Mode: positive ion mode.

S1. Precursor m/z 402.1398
155.0344   227 C7H7O4+ | 275.0921   281 C15H15O5+ | 303.0862   395 C16H15O6+ (loss of CH9NO4) | 303.1230   243 | 321.0974   500 C16H17O7+ (loss of CH7NO3) | 339.1082   397 C16H19O8+ (loss of CH5NO2) | 349.0921   743 C17H17O8+ (loss of 2 H2O + NH3) | 349.1295   257 | 367.1026   1000 C17H19O9+ (loss of H2O + NH3) | 385.1115   409
Identity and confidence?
Ion C17H24NO10+, likely [M+NH4]+ of C17H20O10; structure open. Confidence 0.97. Elutes at 1.6 min.

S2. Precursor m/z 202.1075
75.0448   532 C3H7O2+ | 83.0498   530 C5H7O+ | 84.0450   1000 C4H6NO+ | 99.0446   665 C5H7O2+ | 110.0604   331 C6H8NO+ (loss of C3H8O3) | 111.0445   437 C6H7O2+ (loss of C3H9NO2) | 125.0599   464 C7H9O2+ (loss of C2H7NO2) | 126.0552   353 C6H8NO2+ (loss of C3H8O2) | 142.0864   620 C7H12NO2+ (loss of C2H4O2) | 202.1075   700 C9H16NO4+ (precursor)
Identity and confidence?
The ion is C9H16NO4+. Confidence 1.00. Elutes at 1.5 min.

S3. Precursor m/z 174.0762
86.0607   77 C4H8NO+ (loss of C3H4O3) | 96.0450   104 C5H6NO+ (loss of C2H6O3) | 100.0398   472 C4H6NO2+ (loss of C3H6O2) | 114.0553   161 C5H8NO2+ (loss of C2H4O2) | 118.0502   49 C4H8NO3+ (loss of C3H4O) | 128.0708   271 C6H10NO2+ (loss of CH2O2) | 132.0658   1000 C5H10NO3+ (loss of C2H2O) | 142.0500   352 C6H8NO3+ (loss of CH4O) | 156.0657   104 C7H10NO3+ (loss of H2O) | 174.0762   97 C7H12NO4+ (precursor)
Identity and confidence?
Ion C7H12NO4+, likely [M+H]+ of C7H11NO4; structure open. Confidence 0.91. Elutes at 1.4 min.

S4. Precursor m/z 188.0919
83.0498   139 C5H7O+ | 84.0450   161 C4H6NO+ | 86.0607   143 C4H8NO+ | 111.0444   335 C6H7O2+ (loss of C2H7NO2) | 114.0553   245 C5H8NO2+ (loss of C3H6O2) | 126.0553   97 C6H8NO2+ (loss of C2H6O2) | 128.0708   1000 C6H10NO2+ (loss of C2H4O2) | 146.0813   375 C6H12NO3+ (loss of C2H2O) | 156.0657   182 C7H10NO3+ (loss of CH4O) | 170.0813   196 C8H12NO3+ (loss of H2O)
Identity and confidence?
The ion is C8H14NO4+. Class: Organooxygen compounds. Possibly formed in the source. Confidence 1.00. Elutes at 1.4 min.

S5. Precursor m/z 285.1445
127.0395   55 C6H7O3+ | 128.0425   52 | 197.0923   315 C9H13N2O3+ (loss of C4H8O2) | 226.1313   118 C11H18N2O3+• | 241.0820   176 C10H13N2O5+ (loss of C3H8) | 245.1136   94 C10H17N2O5+ (loss of C3H4) | 267.0985   37 | 267.1339   46 C13H19N2O4+ (loss of H2O) | 270.1211   135 C12H18N2O5+• | 285.1448   1000 C13H21N2O5+ (precursor)
Identity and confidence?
Ion C13H21N2O5+, likely [M+H]+ of C13H20N2O5; structure open. Class: Carboxylic acids and derivatives. Confidence 0.86. Elutes at 1.4 min.
Chance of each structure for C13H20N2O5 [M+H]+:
  Palythene, CC=CNC1=C(OC)C(=NCC(=O)O)CC(O)(CO)C1, p=0.30
  not listed, p=0.70

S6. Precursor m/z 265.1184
111.0443   50 C6H7O2+ | 126.0550   46 C6H8NO2+ | 128.0705   67 C6H10NO2+ | 170.0813   175 C8H12NO3+ (loss of C5H5NO) | 188.0917   101 C8H14NO4+ (loss of C5H3N) | 219.1162   64 | 247.1083   203 C13H15N2O3+ (loss of H2O) | 247.1460   63 | 248.0917   48 C13H14NO4+ (loss of NH3) | 265.1206   1000 C13H17N2O4+ (precursor)
Identity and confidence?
Ion C13H17N2O4+, likely [M+H]+ of C13H16N2O4; structure open. Confidence 0.76. Elutes at 1.5 min.

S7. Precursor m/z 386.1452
85.0290   320 C4H5O2+ | 155.0341   1000 C7H7O4+ | 173.0452   333 C7H9O5+ | 259.0969   212 C15H15O4+ | 287.0919   218 C16H15O5+ (loss of CH9NO4) | 305.1027   369 C16H17O6+ (loss of CH7NO3) | 333.0978   350 C17H17O7+ (loss of 2 H2O + NH3) | 351.0676   245 | 351.1089   459 C17H19O8+ (loss of H2O + NH3) | 369.1249   299
Identity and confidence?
Ion C17H24NO9+, likely [M+NH4]+ of C17H20O9; structure open. Confidence 0.96. Elutes at 1.5 min.

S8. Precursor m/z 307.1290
159.0806   23 C11H11O+ | 245.1293   40 C14H17N2O2+ (loss of CH2O3) | 261.0864   25 | 261.1221   49 | 262.1073   23 C14H16NO4+ (loss of CH3NO) | 263.1390   32 C14H19N2O3+ (loss of CO2) | 289.0829   41 | 289.1186   155 C15H17N2O4+ (loss of H2O) | 289.1529   32 | 307.1299   1000 C15H19N2O5+ (precursor)
What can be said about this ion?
The ion is C15H19N2O5+. Confidence 1.00. Elutes at 1.6 min.

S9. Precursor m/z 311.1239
86.0971   85 C5H12N+ | 204.1020   106 C12H14NO2+ | 248.0915   106 | 265.1188   185 C13H17N2O4+ (loss of CH2O2) | 266.1020   104 | 275.1030   137 C14H15N2O4+ (loss of 2 H2O) | 293.1136   557 C14H17N2O5+ (loss of H2O) | 293.1499   95 | 294.0981   189 C14H16NO6+ (loss of NH3) | 311.1253   1000 C14H19N2O6+ (precursor)
Annotation?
Ion C14H19N2O6+, likely [M+H]+ of C14H18N2O6; structure open. Confidence 0.85. Elutes at 1.6 min.

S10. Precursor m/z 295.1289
126.0555   54 C6H8NO2+ | 168.0659   55 C8H10NO3+ | 218.1032   55 C9H16NO5+ (loss of C5H3N) | 231.1135   47 C13H15N2O2+ (loss of CH2O2 + H2O) | 249.1234   67 C13H17N2O3+ (loss of CH2O2) | 251.1397   53 C13H19N2O3+ (loss of CO2) | 277.0819   85 | 277.1194   311 C14H17N2O4+ (loss of H2O) | 278.1042   80 C14H16NO5+ (loss of NH3) | 295.1310   1000 C14H19N2O5+ (precursor)
Annotation?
The ion is C14H19N2O5+. Confidence 1.00. Elutes at 1.3 min.

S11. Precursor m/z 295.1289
200.0918   57 C9H14NO4+ (loss of C5H5NO) | 231.1123   52 | 232.0963   55 | 233.1287   64 C13H17N2O2+ (loss of CH2O3) | 249.1267   75 | 250.1077   48 C13H16NO4+ (loss of CH3NO) | 277.0829   57 | 277.1185   321 C14H17N2O4+ (loss of H2O) | 278.1035   84 C14H16NO5+ (loss of NH3) | 295.1299   1000 C14H19N2O5+ (precursor)
Annotation?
The ion is C14H19N2O5+. Confidence 1.00. Elutes at 1.7 min.

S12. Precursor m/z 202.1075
75.0448   448 C3H7O2+ | 83.0498   462 C5H7O+ | 84.0450   745 C4H6NO+ | 97.0653   431 C6H9O+ | 99.0446   1000 C5H7O2+ | 111.0445   445 C6H7O2+ (loss of C3H9NO2) | 125.0600   602 C7H9O2+ (loss of C2H7NO2) | 128.0709   454 C6H10NO2+ (loss of C3H6O2) | 142.0864   626 C7H12NO2+ (loss of C2H4O2) | 202.1071   469 C9H16NO4+ (precursor)
What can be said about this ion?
The ion is C9H16NO4+. Confidence 1.00. Elutes at 1.3 min.

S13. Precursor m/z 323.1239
83.0499   72 C5H7O+ | 111.0445   69 C6H7O2+ | 118.0865   77 C5H12NO2+ | 259.1063   81 C11H17NO6+• | 277.1190   108 C14H17N2O4+ (loss of CH2O2) | 287.1019   62 | 305.1131   338 C15H17N2O5+ (loss of H2O) | 305.1498   140 | 306.0972   89 C15H16NO6+ (loss of NH3) | 323.1245   1000 C15H19N2O6+ (precursor)
What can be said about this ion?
The ion is C15H19N2O6+. Confidence 0.99. Elutes at 1.6 min.

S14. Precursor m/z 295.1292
126.0553   59 C6H8NO2+ | 218.1025   55 C9H16NO5+ (loss of C5H3N) | 231.1124   60 | 233.1282   49 | 249.1263   92 | 263.1339   62 | 277.0823   79 | 277.1186   270 C14H17N2O4+ (loss of H2O) | 278.1044   53 C14H16NO5+ (loss of NH3) | 295.1302   1000 C14H19N2O5+ (precursor)
Annotation?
The ion is C14H19N2O5+. Confidence 1.00. Elutes at 1.4 min.

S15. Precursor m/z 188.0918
83.0498   140 C5H7O+ | 84.0450   211 C4H6NO+ | 86.0607   139 C4H8NO+ | 111.0444   289 C6H7O2+ (loss of C2H7NO2) | 114.0553   233 C5H8NO2+ (loss of C3H6O2) | 128.0708   1000 C6H10NO2+ (loss of C2H4O2) | 146.0813   372 C6H12NO3+ (loss of C2H2O) | 156.0656   187 C7H10NO3+ (loss of CH4O) | 170.0813   188 C8H12NO3+ (loss of H2O) | 188.0919   116 C8H14NO4+ (precursor)
Annotation?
The ion is C8H14NO4+. Class: Organooxygen compounds. Possibly formed in the source. Confidence 1.00. Elutes at 1.3 min.

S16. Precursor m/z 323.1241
233.1284   49 C13H17N2O2+ (loss of C2H2O4) | 259.1068   56 C11H17NO6+• | 261.1235   48 C14H17N2O3+ (loss of CH2O3) | 277.1193   100 C14H17N2O4+ (loss of CH2O2) | 279.1349   51 C14H19N2O4+ (loss of CO2) | 287.1023   82 | 305.1134   375 C15H17N2O5+ (loss of H2O) | 305.1494   160 | 306.0997   59 | 323.1245   1000 C15H19N2O6+ (precursor)
Annotation?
The ion is C15H19N2O6+. Confidence 0.99. Elutes at 1.3 min.

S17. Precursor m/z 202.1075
75.0448   569 C3H7O2+ | 83.0498   518 C5H7O+ | 84.0451   1000 C4H6NO+ | 97.0653   298 C6H9O+ | 99.0446   945 C5H7O2+ | 111.0445   410 C6H7O2+ (loss of C3H9NO2) | 125.0600   499 C7H9O2+ (loss of C2H7NO2) | 128.0708   310 C6H10NO2+ (loss of C3H6O2) | 142.0865   640 C7H12NO2+ (loss of C2H4O2) | 202.1073   569 C9H16NO4+ (precursor)
What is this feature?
The ion is C9H16NO4+. Confidence 1.00. Elutes at 1.4 min.

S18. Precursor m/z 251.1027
128.0706   48 C6H10NO2+ | 146.0813   59 C6H12NO3+ | 156.0657   77 C7H10NO3+ (loss of C5H5NO) | 161.1075   135 C10H13N2+ (loss of C2H2O4) | 174.0763   92 C7H12NO4+ (loss of C5H3N) | 188.0918   80 | 189.1025   98 C11H13N2O+ (loss of CH2O3) | 233.0926   161 C12H13N2O3+ (loss of H2O) | 233.1290   67 | 251.1035   1000 C12H15N2O4+ (precursor)
Annotation?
The ion is C12H15N2O4+. Confidence 0.99. Elutes at 1.5 min.

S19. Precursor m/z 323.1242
85.0290   56 C4H5O2+ | 118.0867   52 C5H12NO2+ | 259.1066   58 C11H17NO6+• | 261.1242   71 C14H17N2O3+ (loss of CH2O3) | 277.1186   143 C14H17N2O4+ (loss of CH2O2) | 287.1020   79 | 291.0972   63 | 305.1134   328 C15H17N2O5+ (loss of H2O) | 305.1491   98 | 323.1245   1000 C15H19N2O6+ (precursor)
Which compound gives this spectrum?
The ion is C15H19N2O6+. Confidence 0.99. Elutes at 1.5 min.

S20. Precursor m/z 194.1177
148.0756   24 C9H10NO+ (loss of C2H6O) | 148.1123   21 C10H14N+ (loss of CH2O2) | 151.0756   232 C9H11O2+ (loss of C2H5N) | 162.0910   32 C10H12NO+ (loss of CH4O) | 163.0752   36 C10H11O2+ (loss of CH5N) | 165.0913   127 C10H13O2+ (loss of CH3N) | 166.0861   33 C9H12NO2+ (loss of C2H4) | 176.1066   45 | 179.0940   23 | 194.1176   1000 C11H16NO2+ (precursor)
What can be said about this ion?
Ion C11H16NO2+, likely [M+H]+ of C11H15NO2; structure open. Class: Tetrahydroisoquinolines. Confidence 0.94. Elutes at 1.4 min.
Chance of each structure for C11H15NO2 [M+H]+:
  7-methoxy-2-methyl-3,4-dihydro-1H-isoquinolin-6-ol, COc1cc2c(cc1O)CCN(C)C2, p=0.22
  Corypalline, COc1cc2c(cc1O)CN(C)CC2, p=0.15
  5-methoxy-2-methyl-3,4-dihydro-1H-isoquinolin-7-ol, COc1cc(O)cc2c1CCN(C)C2, p=0.06
  n-methylsalsolinol, CC1c2cc(O)c(O)cc2CCN1C, p=0.04
  not listed, p=0.53

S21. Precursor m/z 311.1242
247.1069   100 | 248.0928   76 C13H14NO4+ (loss of CH5NO2) | 249.1243   85 C13H17N2O3+ (loss of CH2O3) | 265.1182   162 C13H17N2O4+ (loss of CH2O2) | 266.1028   80 C13H16NO5+ (loss of CH3NO) | 275.1029   143 C14H15N2O4+ (loss of 2 H2O) | 293.1136   448 C14H17N2O5+ (loss of H2O) | 293.1495   100 | 294.0950   134 | 311.1250   1000 C14H19N2O6+ (precursor)
What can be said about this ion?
The ion is C14H19N2O6+. Confidence 1.00. Elutes at 1.3 min.

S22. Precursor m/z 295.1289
126.0553   59 C6H8NO2+ | 231.1123   61 | 233.1286   47 C13H17N2O2+ (loss of CH2O3) | 249.1237   93 C13H17N2O3+ (loss of CH2O2) | 259.1080   68 C14H15N2O3+ (loss of 2 H2O) | 277.0828   72 | 277.1185   294 C14H17N2O4+ (loss of H2O) | 277.1543   47 | 278.1034   77 C14H16NO5+ (loss of NH3) | 295.1300   1000 C14H19N2O5+ (precursor)
Identity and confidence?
The ion is C14H19N2O5+. Confidence 1.00. Elutes at 1.6 min.

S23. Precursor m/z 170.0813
82.0658   225 C5H8N+ (loss of C3H4O3) | 83.0498   321 C5H7O+ (loss of C3H5NO2) | 84.0450   172 C4H6NO+ (loss of C4H6O2) | 100.0761   102 C5H10NO+ (loss of C3H2O2) | 110.0604   374 C6H8NO+ (loss of C2H4O2) | 111.0444   563 C6H7O2+ (loss of C2H5NO) | 124.0759   122 C7H10NO+ (loss of CH2O2) | 128.0708   1000 C6H10NO2+ (loss of C2H2O) | 152.0706   177 C8H10NO2+ (loss of H2O) | 170.0815   185 C8H12NO3+ (precursor)
What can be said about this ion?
The ion is C8H12NO3+. Possibly formed in the source. Confidence 1.00. Elutes at 1.3 min.

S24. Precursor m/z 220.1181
83.0498   182 C5H7O+ | 84.0450   158 C4H6NO+ | 110.0605   137 C6H8NO+ | 111.0445   501 C6H7O2+ | 126.0552   240 C6H8NO2+ (loss of C3H10O3) | 128.0709   841 C6H10NO2+ (loss of C3H8O3) | 132.1022   129 C6H14NO2+ (loss of C3H4O3) | 152.0708   104 C8H10NO2+ (loss of CH8O3) | 170.0813   1000 C8H12NO3+ (loss of CH6O2) | 188.0920   173 C8H14NO4+ (loss of CH4O)
Best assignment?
Ion C9H18NO5+, likely [M+H]+ of C9H17NO5; structure open. Class: Organooxygen compounds. Confidence 0.98. Elutes at 1.4 min.

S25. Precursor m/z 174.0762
86.0607   51 C4H8NO+ (loss of C3H4O3) | 88.0763   39 | 96.0449   83 C5H6NO+ (loss of C2H6O3) | 100.0398   471 C4H6NO2+ (loss of C3H6O2) | 114.0553   123 C5H8NO2+ (loss of C2H4O2) | 128.0709   189 C6H10NO2+ (loss of CH2O2) | 132.0658   1000 C5H10NO3+ (loss of C2H2O) | 142.0501   317 C6H8NO3+ (loss of CH4O) | 156.0657   83 C7H10NO3+ (loss of H2O) | 174.0761   84 C7H12NO4+ (precursor)
What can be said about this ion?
Ion C7H12NO4+, likely [M+H]+ of C7H11NO4; structure open. Confidence 0.90. Elutes at 1.5 min.

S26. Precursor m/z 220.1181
83.0498   145 C5H7O+ | 84.0451   165 C4H6NO+ | 110.0605   217 C6H8NO+ | 111.0445   402 C6H7O2+ | 126.0552   191 C6H8NO2+ (loss of C3H10O3) | 128.0709   1000 C6H10NO2+ (loss of C3H8O3) | 146.0812   135 C6H12NO3+ (loss of C3H6O2) | 152.0709   99 C8H10NO2+ (loss of CH8O3) | 170.0813   913 C8H12NO3+ (loss of CH6O2) | 188.0920   258 C8H14NO4+ (loss of CH4O)
Best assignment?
Ion C9H18NO5+, likely [M+H]+ of C9H17NO5; structure open. Class: Organooxygen compounds. Confidence 0.99. Elutes at 1.3 min.

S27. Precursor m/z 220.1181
83.0498   168 C5H7O+ | 84.0450   180 C4H6NO+ | 88.0763   116 C4H10NO+ | 110.0605   144 C6H8NO+ | 111.0445   533 C6H7O2+ | 126.0552   253 C6H8NO2+ (loss of C3H10O3) | 128.0708   887 C6H10NO2+ (loss of C3H8O3) | 132.1021   127 C6H14NO2+ (loss of C3H4O3) | 170.0813   1000 C8H12NO3+ (loss of CH6O2) | 188.0919   191 C8H14NO4+ (loss of CH4O)
Annotation?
Ion C9H18NO5+, likely [M+H]+ of C9H17NO5; structure open. Class: Organooxygen compounds. Confidence 0.98. Elutes at 1.5 min.

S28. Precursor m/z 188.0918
83.0498   487 C5H7O+ | 84.0451   788 C4H6NO+ | 85.0291   184 C4H5O2+ | 110.0605   250 C6H8NO+ (loss of C2H6O3) | 111.0444   753 C6H7O2+ (loss of C2H7NO2) | 114.0553   187 C5H8NO2+ (loss of C3H6O2) | 126.0553   406 C6H8NO2+ (loss of C2H6O2) | 128.0708   1000 C6H10NO2+ (loss of C2H4O2) | 170.0813   408 C8H12NO3+ (loss of H2O) | 188.0922   288 C8H14NO4+ (precursor)
Identity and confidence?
The ion is C8H14NO4+. Class: Organooxygen compounds. Confidence 1.00. Elutes at 1.6 min.

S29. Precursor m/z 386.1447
85.0291   373 C4H5O2+ | 155.0341   1000 C7H7O4+ | 173.0453   359 C7H9O5+ | 287.0912   347 C16H15O5+ (loss of CH9NO4) | 305.1028   460 C16H17O6+ (loss of CH7NO3) | 323.1149   336 C16H19O7+ (loss of CH5NO2) | 333.0971   509 C17H17O7+ (loss of 2 H2O + NH3) | 351.1095   789 C17H19O8+ (loss of H2O + NH3) | 369.1236   598 | 386.1400   362
Identity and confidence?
Ion C17H24NO9+, likely [M+NH4]+ of C17H20O9; structure open. Confidence 0.96. Elutes at 1.6 min.

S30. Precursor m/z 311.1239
86.0973   97 C5H12N+ | 247.1081   104 C13H15N2O3+ (loss of CH2O2 + H2O) | 248.0926   93 C13H14NO4+ (loss of CH5NO2) | 249.1236   85 C13H17N2O3+ (loss of CH2O3) | 265.1185   211 C13H17N2O4+ (loss of CH2O2) | 275.1038   150 C14H15N2O4+ (loss of 2 H2O) | 293.1141   489 C14H17N2O5+ (loss of H2O) | 293.1499   96 | 294.0981   206 C14H16NO6+ (loss of NH3) | 311.1249   1000 C14H19N2O6+ (precursor)
What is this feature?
Ion C14H19N2O6+, likely [M+H]+ of C14H18N2O6; structure open. Confidence 0.85. Elutes at 1.4 min.

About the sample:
Source given for the study: environmental samples
Acquired on: Q Exactive
Preparation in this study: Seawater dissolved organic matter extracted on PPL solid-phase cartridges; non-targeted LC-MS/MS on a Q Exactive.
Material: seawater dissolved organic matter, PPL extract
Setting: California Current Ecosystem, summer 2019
Extract: PPL solid-phase extraction
Study: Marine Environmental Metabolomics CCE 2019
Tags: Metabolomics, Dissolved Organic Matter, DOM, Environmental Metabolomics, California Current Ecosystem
